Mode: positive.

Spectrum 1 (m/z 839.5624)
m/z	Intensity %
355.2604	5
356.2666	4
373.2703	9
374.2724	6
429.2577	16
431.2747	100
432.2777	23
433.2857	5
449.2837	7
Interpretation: The ion is C48H80NaO10+. tR 5.0 min.
Peaks: 355.2604 C22H36NaO2+; 373.2703 C22H38NaO3+; 431.2747 C33H35+

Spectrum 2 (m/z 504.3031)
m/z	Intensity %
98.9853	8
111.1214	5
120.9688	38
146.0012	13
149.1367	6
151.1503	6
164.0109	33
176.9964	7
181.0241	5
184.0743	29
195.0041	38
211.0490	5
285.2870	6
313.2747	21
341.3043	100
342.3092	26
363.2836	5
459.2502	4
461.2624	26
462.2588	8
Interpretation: The ion is C23H48NNaO7P+. Class: Glycerophospholipids. tR 7.1 min.
Peaks: 98.9853 H4O4P+; 120.9688 C2H2O4P+; 146.0012 C4H5NO3P+; 181.0241 C3H11NaO5P+; 195.0041 C3H9NaO6P+; 313.2747 C19H37O3+; 341.3043 C21H41O3+; 459.2502 C21H41NaO7P+ (C2H7N lost); 461.2624 C21H43NaO7P+ (C2H5N lost); 462.2588 C20H42NNaO7P+ (C3H6 lost)

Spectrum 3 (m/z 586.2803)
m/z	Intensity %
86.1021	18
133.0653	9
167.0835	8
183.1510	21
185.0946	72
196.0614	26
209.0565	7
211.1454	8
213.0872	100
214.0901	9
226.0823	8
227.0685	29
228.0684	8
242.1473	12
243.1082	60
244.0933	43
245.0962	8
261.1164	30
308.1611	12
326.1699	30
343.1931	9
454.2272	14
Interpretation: Likely formula C24H39N7O10 ([M+H]+, ion C24H40N7O10+). Class: Polypeptides. tR 2.1 min.
Chance of each structure for C24H39N7O10 [M+H]+: CC(C)CC(NC(=O)C1CCCN1C(=O)C(N)CC(=O)O)C(=O)NC(CCC(N)=O)C(=O)NC(CC(N)=O)C(=O)O (in silico) 0.12; other 0.88
Peaks: 133.0653 C9H9O+; 185.0946 C11H11N3+•; 211.1454 C11H19N2O2+; 213.0872 C9H13N2O4+; 226.0823 C9H12N3O4+; 227.0685 C10H7N6O+; 242.1473 C6H20N5O5+; 454.2272 C15H32N7O9+

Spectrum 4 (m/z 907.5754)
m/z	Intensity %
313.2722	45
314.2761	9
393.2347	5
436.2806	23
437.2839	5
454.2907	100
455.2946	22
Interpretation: The ion is C42H89N2O14P2+. Class: Glycerophospholipids. tR 6.6 min.
Peaks: 436.2806 C21H43NO6P+

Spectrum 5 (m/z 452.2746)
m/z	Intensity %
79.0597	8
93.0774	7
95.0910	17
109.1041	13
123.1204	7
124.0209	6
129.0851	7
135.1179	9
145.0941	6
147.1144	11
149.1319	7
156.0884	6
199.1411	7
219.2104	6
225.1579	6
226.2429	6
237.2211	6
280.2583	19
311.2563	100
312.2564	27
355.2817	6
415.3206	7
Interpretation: Lipid: LPE 16:1 (C21H42NO7P, [M+H]+). tR 6.0 min.
Peaks: 135.1179 C10H15+; 149.1319 C11H17+; 219.2104 C16H27+; 237.2211 C16H29O+

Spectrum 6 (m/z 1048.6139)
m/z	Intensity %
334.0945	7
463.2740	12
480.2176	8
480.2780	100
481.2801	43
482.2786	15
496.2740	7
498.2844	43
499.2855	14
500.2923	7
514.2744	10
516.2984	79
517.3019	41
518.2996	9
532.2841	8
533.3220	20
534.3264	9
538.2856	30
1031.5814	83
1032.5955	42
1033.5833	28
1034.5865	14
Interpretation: The ion is C52H94N3O14S2+. Another ion of the same compound would help confirm this. tR 4.2 min.
Peaks: 1032.5955 C52H92N2O14S2+•

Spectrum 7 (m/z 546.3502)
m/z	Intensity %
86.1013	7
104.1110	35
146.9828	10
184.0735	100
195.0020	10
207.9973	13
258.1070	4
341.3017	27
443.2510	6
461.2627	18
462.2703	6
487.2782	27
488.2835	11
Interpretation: The ion is C26H54NNaO7P+. Class: Glycerophospholipids. tR 7.4 min.
Peaks: 146.9828 C2H5NaO4P+; 207.9973 C3H8NNaO6P+; 461.2627 C21H43NaO7P+ (C5H11N lost); 487.2782 C23H45NaO7P+ (C3H9N lost)

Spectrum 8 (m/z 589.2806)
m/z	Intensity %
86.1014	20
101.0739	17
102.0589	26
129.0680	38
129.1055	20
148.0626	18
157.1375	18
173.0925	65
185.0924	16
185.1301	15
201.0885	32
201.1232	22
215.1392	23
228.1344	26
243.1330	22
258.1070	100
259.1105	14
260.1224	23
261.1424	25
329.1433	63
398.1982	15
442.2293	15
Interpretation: Likely formula C24H40N6O11 ([M+H]+, ion C24H41N6O11+). tR 2.8 min.
Peaks: 148.0626 C6H6N5+; 173.0925 C7H13N2O3+; 185.0924 C8H13N2O3+; 201.0885 C9H9N6+; 201.1232 C9H17N2O3+; 215.1392 C10H19N2O3+; 228.1344 C10H18N3O3+; 260.1224 C8H16N6O4+•

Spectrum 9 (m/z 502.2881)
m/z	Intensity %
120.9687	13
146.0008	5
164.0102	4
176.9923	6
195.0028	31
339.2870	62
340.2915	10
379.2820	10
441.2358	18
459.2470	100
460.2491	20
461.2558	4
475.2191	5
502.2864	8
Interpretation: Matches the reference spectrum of LPE 18:1: C23H46NO7P, ion [M+Na]+. Double-bond position and branching are not determined. Compound class: lysophosphatidylethanolamine. tR 6.7 min.
Peaks: 120.9687 C2H2O4P+; 146.0008 C4H5NO3P+; 176.9923 C3H7NaO5P+; 195.0028 C3H9NaO6P+; 339.2870 C19H40NaO3+; 379.2820 C21H40NaO4+; 441.2358 C21H39NaO6P+ (C2H7NO lost); 459.2470 C21H41NaO7P+ (C2H5N lost); 502.2864 precursor

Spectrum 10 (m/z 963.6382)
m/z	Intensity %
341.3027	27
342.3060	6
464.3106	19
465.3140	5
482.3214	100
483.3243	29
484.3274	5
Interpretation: The ion is C46H97N2O14P2+. tR 7.2 min.

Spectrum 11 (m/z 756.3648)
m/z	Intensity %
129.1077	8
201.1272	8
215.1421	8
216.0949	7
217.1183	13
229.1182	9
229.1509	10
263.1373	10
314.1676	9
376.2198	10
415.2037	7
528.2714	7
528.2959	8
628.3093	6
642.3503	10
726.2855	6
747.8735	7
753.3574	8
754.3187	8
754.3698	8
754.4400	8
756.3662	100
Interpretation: Formula C41H47F2N7O5 ([M+H]+), rings plus double bonds: 21. No structure assigned. tR 3.7 min.
Peaks: 129.1077 C8H14F+; 216.0949 C9H12F2N3O+; 217.1183 C9H17N2O4+; 229.1182 C10H17N2O4+; 229.1509 C12H19F2N2+; 263.1373 C12H17N5O2+•; 756.3662 precursor

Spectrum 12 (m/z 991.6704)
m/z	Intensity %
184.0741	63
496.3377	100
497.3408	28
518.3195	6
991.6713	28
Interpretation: The ion is C48H101N2O14P2+. Class: Glycerophospholipids. tR 6.5 min.
Peaks: 184.0741 C5H15NO4P+; 991.6713 precursor

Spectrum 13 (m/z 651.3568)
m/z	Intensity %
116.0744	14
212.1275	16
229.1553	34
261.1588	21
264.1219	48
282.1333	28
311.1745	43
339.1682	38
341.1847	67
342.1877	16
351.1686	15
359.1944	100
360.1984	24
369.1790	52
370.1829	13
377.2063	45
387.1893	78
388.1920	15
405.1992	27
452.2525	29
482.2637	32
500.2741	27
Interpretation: Likely formula C32H50N4O10 ([M+H]+, ion C32H51N4O10+). Class: Carboxylic acids and derivatives. tR 3.9 min.
Chance of each structure for C32H50N4O10 [M+H]+: CC(C)CC(NC(=O)C(Cc1ccccc1)NCC(=O)C(O)C(O)C(O)CO)C(=O)NC(CC(C)C)C(=O)N1CCCC1C(=O)O (in silico) 0.18; other 0.82
Peaks: 212.1275 C11H18NO3+; 229.1553 C11H21N2O3+; 261.1588 C15H21N2O2+; 282.1333 C14H20NO5+; 311.1745 C19H23N2O2+; 341.1847 C20H25N2O3+; 351.1686 C18H25NO6+•; 377.2063 C20H29N2O5+; 405.1992 C16H29N4O8+; 452.2525 C23H36N2O7+•; 482.2637 C24H38N2O8+•; 500.2741 C27H38N3O6+

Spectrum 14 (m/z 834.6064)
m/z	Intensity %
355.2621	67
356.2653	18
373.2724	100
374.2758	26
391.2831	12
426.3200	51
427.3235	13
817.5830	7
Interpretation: The ion is C48H84NO10+. tR 5.4 min.
Peaks: 355.2621 C24H35O2+; 373.2724 C24H37O3+; 391.2831 C24H39O4+; 426.3200 C24H44NO5+; 817.5830 C48H81O10+ (NH3 lost)

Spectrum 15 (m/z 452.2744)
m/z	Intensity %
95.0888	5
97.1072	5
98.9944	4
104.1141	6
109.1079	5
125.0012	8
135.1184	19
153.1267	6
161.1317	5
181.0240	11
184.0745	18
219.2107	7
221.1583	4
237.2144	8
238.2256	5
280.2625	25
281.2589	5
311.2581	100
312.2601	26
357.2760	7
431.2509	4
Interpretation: The ion is C21H43NO7P+. tR 6.2 min.
Peaks: 153.1267 C10H17O+; 161.1317 C12H17+; 184.0745 C5H15NO4P+; 219.2107 C16H27+; 280.2625 C18H34NO+; 311.2581 C19H35O3+

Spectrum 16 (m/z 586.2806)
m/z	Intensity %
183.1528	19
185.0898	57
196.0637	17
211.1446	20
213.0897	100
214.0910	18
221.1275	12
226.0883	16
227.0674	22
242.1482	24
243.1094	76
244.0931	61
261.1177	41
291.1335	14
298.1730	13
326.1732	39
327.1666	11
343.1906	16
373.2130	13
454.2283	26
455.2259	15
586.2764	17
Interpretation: Likely formula C24H39N7O10 ([M+H]+, ion C24H40N7O10+). Class: Polypeptides. tR 2.1 min.
Chance of each structure for C24H39N7O10 [M+H]+: CC(C)CC(NC(=O)C1CCCN1C(=O)C(N)CC(=O)O)C(=O)NC(CCC(N)=O)C(=O)NC(CC(N)=O)C(=O)O (in silico) 0.12; other 0.88
Peaks: 196.0637 C12H8N2O+•; 211.1446 C11H19N2O2+; 213.0897 C12H11N3O+•; 221.1275 C10H15N5O+•; 242.1482 C9H18N6O2+•; 243.1094 C9H15N4O4+; 261.1177 C7H15N7O4+•; 291.1335 C15H19N2O4+; 298.1730 C9H24N5O6+

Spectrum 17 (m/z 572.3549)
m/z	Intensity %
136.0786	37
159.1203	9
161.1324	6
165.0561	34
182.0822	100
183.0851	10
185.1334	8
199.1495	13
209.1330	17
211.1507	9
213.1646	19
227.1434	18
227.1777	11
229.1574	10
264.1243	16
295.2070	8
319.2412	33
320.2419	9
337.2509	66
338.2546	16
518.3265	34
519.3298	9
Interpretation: Level 2: Tyr-CA | C33H49NO7 | [M+H]+ | O=C(O)C(Cc1ccc(O)cc1)NC(=O)CCC(C)C1CCC2C3C(O)CC4CC(O)CCC4(C)C3CC(O)C12C. tR 5.2 min.
Peaks: 161.1324 C12H17+; 182.0822 C9H12NO3+ (*NC(Cc1ccc(O)cc1)C(=O)O); 185.1334 C14H17+; 209.1330 C16H17+; 213.1646 C16H21+; 227.1434 C16H19O+; 264.1243 C14H18NO4+ (*C(C)CCC(=O)NC(Cc1ccc(O)cc1)C(=O)O); 295.2070 C21H27O+; 319.2412 C24H31+; 518.3265 C33H44NO4+ (3 H2O lost)

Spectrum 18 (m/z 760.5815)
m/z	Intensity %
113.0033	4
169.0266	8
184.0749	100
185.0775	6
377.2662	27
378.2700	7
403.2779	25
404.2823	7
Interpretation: Fragments are those of a phosphatidylcholine. Mass fits PC 34:1, C42H82NO8P, as [M+H]+. tR 8.0 min.
Peaks: 169.0266 C4H10O5P+

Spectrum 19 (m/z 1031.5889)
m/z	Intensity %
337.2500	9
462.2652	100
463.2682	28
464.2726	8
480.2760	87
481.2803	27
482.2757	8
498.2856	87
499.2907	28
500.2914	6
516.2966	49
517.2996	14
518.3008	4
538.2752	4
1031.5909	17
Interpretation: The ion is C52H91N2O14S2+. Class: Steroids and steroid derivatives. tR 4.7 min.
Peaks: 337.2500 C19H33N2O3+; 462.2652 C29H36NO4+; 1031.5909 precursor

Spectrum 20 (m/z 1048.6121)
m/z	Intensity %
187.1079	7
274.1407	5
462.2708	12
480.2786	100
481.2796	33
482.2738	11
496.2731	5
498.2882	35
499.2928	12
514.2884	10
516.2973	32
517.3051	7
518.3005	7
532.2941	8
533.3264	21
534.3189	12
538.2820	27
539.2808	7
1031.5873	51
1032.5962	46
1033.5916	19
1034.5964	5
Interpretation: The ion is C52H94N3O14S2+. Another ion of the same compound would help confirm this. tR 4.3 min.
Peaks: 187.1079 C8H15N2O3+; 1031.5873 C52H91N2O14S2+ (NH3 lost); 1032.5962 C52H92N2O14S2+•; 1033.5916 C51H91N3O14S2+•

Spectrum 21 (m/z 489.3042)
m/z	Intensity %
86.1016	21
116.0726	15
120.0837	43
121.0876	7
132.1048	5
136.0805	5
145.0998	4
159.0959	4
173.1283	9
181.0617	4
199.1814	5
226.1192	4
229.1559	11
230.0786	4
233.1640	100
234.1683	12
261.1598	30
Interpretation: Likely formula C26H40N4O5 ([M+H]+, ion C26H41N4O5+). Class: Polypeptides. tR 4.1 min.
Peaks: 173.1283 C8H17N2O2+; 181.0617 C8H9N2O3+; 199.1814 C11H23N2O+; 226.1192 C10H16N3O3+; 229.1559 C11H21N2O3+; 230.0786 C8H12N3O5+; 233.1640 C14H21N2O+; 261.1598 C15H21N2O2+

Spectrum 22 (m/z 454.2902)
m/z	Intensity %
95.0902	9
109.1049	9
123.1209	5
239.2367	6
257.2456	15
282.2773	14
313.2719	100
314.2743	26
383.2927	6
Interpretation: Fragments are those of a lysophosphatidylethanolamine. Mass fits LPE 16:0, C21H44NO7P, as [M+H]+. tR 6.4 min.
Peaks: 239.2367 C16H31O+; 383.2927 C19H44O5P+ (C2HNO2 lost)

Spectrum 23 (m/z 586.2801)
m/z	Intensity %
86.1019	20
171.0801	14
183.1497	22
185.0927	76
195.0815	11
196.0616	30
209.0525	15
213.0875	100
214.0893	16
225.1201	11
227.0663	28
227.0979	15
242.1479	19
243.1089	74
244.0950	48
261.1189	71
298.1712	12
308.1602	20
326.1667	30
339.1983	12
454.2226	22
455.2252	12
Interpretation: Likely formula C24H39N7O10 ([M+H]+, ion C24H40N7O10+). Class: Polypeptides. tR 2.1 min.
Chance of each structure for C24H39N7O10 [M+H]+: CC(C)CC(NC(=O)C1CCCN1C(=O)C(N)CC(=O)O)C(=O)NC(CCC(N)=O)C(=O)NC(CC(N)=O)C(=O)O (in silico) 0.12; other 0.88
Peaks: 171.0801 C12H11O+; 183.1497 C10H19N2O+; 185.0927 C8H13N2O3+; 195.0815 C14H11O+; 209.0525 C4H9N4O6+; 225.1201 C6H17N4O5+; 227.0663 C9H11N2O5+; 227.0979 C5H15N4O6+; 242.1479 C9H18N6O2+•; 244.0950 C10H10N7O+; 261.1189 C9H17N4O5+; 298.1712 C9H24N5O6+; 308.1602 C15H22N3O4+; 326.1667 C10H24N5O7+; 339.1983 C11H27N6O6+; 454.2226 C22H28N7O4+; 455.2252 C19H31N6O7+

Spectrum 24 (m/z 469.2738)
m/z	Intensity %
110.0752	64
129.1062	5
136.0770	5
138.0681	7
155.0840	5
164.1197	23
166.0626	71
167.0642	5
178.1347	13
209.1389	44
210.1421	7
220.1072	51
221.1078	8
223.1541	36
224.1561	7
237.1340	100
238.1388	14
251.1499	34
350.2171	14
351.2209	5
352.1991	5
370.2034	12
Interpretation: Likely formula C21H36N6O6 ([M+H]+, ion C21H37N6O6+). Class: Polypeptides. tR 2.5 min.
Chance of each structure for C21H36N6O6 [M+H]+: CCC(C)C(NC(=O)C(Cc1cnc[nH]1)NC(=O)C(N)C(C)C)C(=O)NC(C(=O)O)C(C)O (in silico) 0.11; CC(C)CC(NC(=O)C(Cc1cnc[nH]1)NC(=O)C(N)C(C)C)C(=O)NC(C(=O)O)C(C)O (in silico) 0.05; other 0.84
Peaks: 164.1197 C11H16O+•; 166.0626 C9H10O3+•; 178.1347 C10H16N3+; 223.1541 C10H23O5+; 352.1991 C16H26N5O4+

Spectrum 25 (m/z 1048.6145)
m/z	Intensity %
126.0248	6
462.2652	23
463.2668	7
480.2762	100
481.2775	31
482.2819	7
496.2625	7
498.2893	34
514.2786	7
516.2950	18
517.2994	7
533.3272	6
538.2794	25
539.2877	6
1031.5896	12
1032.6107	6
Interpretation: The ion is C52H94N3O14S2+. Another ion of the same compound would help confirm this. tR 4.3 min.
Peaks: 1031.5896 C52H91N2O14S2+ (NH3 lost)

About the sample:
Sample origin: Mus musculus
Mass spectrometer: maXis 4G
Preparation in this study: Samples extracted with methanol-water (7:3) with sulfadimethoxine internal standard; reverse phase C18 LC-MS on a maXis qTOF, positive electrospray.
Sample: material: ileum; treatment: taurocholic acid gavage; extract: methanol-water (7:3)
Study: Bile acids gavage experiment
